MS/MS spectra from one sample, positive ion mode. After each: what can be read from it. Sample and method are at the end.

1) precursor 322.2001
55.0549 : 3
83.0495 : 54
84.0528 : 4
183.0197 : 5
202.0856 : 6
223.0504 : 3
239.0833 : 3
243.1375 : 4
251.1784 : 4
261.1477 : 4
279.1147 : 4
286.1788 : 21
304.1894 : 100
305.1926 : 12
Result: The ion is C18H28NO4+. tR 9.2 min.
Peaks:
  304.1894 = C18H26NO3+ loss of H2O
  286.1788 = C18H24NO2+ loss of 2 H2O
  243.1375 = C16H19O2+ loss of C2H9NO2
  83.0495 = C5H7O+

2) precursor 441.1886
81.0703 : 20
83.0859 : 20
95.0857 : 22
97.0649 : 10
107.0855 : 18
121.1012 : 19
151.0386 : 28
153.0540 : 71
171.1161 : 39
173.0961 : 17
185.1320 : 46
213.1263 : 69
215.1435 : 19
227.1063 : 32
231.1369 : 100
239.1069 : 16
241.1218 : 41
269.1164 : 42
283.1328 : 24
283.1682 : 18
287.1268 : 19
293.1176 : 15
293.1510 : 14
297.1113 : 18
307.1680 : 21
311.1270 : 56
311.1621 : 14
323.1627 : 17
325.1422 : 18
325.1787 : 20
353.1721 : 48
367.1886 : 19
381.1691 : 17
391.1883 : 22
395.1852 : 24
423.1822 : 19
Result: The ion is C25H29O7+. tR 9.1 min.
Peaks:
  395.1852 = C24H27O5+ loss of CH2O2
  381.1691 = C23H25O5+ loss of C2H4O2
  367.1886 = C23H27O4+ loss of C2H2O3
  325.1787 = C21H25O3+
  325.1422 = C20H21O4+
  323.1627 = C21H23O3+
  311.1270 = C19H19O4+
  307.1680 = C21H23O2+
  297.1113 = C18H17O4+
  293.1176 = C19H17O3+
  287.1268 = C17H19O4+
  283.1682 = C19H23O2+
  283.1328 = C18H19O3+
  269.1164 = C17H17O3+
  241.1218 = C16H17O2+
  239.1069 = C16H15O2+
  231.1369 = C15H19O2+
  227.1063 = C15H15O2+
  215.1435 = C15H19O+
  213.1263 = C15H17O+
  185.1320 = C14H17+
  173.0961 = C12H13O+
  171.1161 = C13H15+
  153.0540 = C8H9O3+
  151.0386 = C8H7O3+
  121.1012 = C9H13+
  107.0855 = C8H11+
  97.0649 = C6H9O+
  95.0857 = C7H11+
  83.0859 = C6H11+
  81.0703 = C6H9+

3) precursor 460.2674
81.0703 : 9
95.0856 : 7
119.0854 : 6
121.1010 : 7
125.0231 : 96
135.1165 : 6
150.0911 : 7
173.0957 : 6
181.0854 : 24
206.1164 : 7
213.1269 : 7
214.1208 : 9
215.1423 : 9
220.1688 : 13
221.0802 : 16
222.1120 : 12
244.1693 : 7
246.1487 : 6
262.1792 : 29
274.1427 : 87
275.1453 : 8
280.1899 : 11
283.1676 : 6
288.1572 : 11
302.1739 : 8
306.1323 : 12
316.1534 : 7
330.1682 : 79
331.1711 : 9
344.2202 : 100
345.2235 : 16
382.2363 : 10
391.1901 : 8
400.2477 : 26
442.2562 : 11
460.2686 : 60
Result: The ion is C26H38NO6+. tR 9.2 min.
Peaks:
  460.2686 = C26H38NO6+ (precursor)
  442.2562 = C26H36NO5+ loss of H2O
  400.2477 = C24H34NO4+ loss of C2H4O2
  382.2363 = C24H32NO3+ loss of C2H6O3
  344.2202 = C21H30NO3+
  330.1682 = C19H24NO4+
  316.1534 = C18H22NO4+
  306.1323 = C16H20NO5+
  302.1739 = C18H24NO3+
  283.1676 = C19H23O2+
  280.1899 = C16H26NO3+
  274.1427 = C16H20NO3+
  262.1792 = C16H24NO2+
  246.1487 = C15H20NO2+
  244.1693 = C16H22NO+
  222.1120 = C12H16NO3+
  221.0802 = C12H13O4+
  220.1688 = C14H22NO+
  215.1423 = C15H19O+
  213.1269 = C15H17O+
  206.1164 = C12H16NO2+
  181.0854 = C10H13O3+
  173.0957 = C12H13O+
  150.0911 = C9H12NO+
  135.1165 = C10H15+
  125.0231 = C6H5O3+
  121.1010 = C9H13+
  119.0854 = C9H11+
  95.0856 = C7H11+
  81.0703 = C6H9+

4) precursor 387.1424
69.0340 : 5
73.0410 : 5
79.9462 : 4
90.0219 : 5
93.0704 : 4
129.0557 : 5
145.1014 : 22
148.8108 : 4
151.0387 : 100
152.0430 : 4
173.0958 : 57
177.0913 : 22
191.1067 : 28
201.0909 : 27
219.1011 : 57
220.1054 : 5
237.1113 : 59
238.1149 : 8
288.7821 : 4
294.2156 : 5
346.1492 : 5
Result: Likely formula C21H22O7 ([M+H]+, ion C21H23O7+). tR 9.1 min.
Peaks:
  237.1113 = C13H17O4+
  219.1011 = C13H15O3+
  201.0909 = C13H13O2+
  191.1067 = C12H15O2+
  177.0913 = C11H13O2+
  173.0958 = C12H13O+
  151.0387 = C8H7O3+
  145.1014 = C11H13+
  69.0340 = C4H5O+
Ranked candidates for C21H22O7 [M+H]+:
  CC=CC1=CC2=C(CO1)C(OC(=O)c1c(C)cc(O)cc1O)C(C)(O)C(=O)C2: 0.25
  none of these: 0.75

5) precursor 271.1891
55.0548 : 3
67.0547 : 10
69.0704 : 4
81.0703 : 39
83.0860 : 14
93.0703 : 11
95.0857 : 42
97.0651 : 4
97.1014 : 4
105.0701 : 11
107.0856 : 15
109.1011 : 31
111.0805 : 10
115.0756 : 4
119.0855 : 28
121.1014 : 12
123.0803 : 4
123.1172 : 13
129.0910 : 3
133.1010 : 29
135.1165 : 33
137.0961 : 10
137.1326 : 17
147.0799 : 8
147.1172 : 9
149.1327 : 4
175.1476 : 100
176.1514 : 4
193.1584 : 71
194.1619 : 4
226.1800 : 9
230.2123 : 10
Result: Likely formula C15H26O4 ([M+H]+, ion C15H27O4+). tR 9.1 min.
Peaks:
  193.1584 = C13H21O+ loss of C2H6O3
  175.1476 = C13H19+ loss of C2H8O4
  149.1327 = C11H17+
  147.1172 = C11H15+
  147.0799 = C10H11O+
  137.1326 = C10H17+
  137.0961 = C9H13O+
  135.1165 = C10H15+
  133.1010 = C10H13+
  123.1172 = C9H15+
  121.1014 = C9H13+
  119.0855 = C9H11+
  111.0805 = C7H11O+
  109.1011 = C8H13+
  107.0856 = C8H11+
  105.0701 = C8H9+
  97.0651 = C6H9O+
  95.0857 = C7H11+
  93.0703 = C7H9+
  83.0860 = C6H11+
  81.0703 = C6H9+
  69.0704 = C5H9+
  67.0547 = C5H7+

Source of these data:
Listed for the study as a whole: Bacteria, Fungi
Instrument: Q Exactive Plus
This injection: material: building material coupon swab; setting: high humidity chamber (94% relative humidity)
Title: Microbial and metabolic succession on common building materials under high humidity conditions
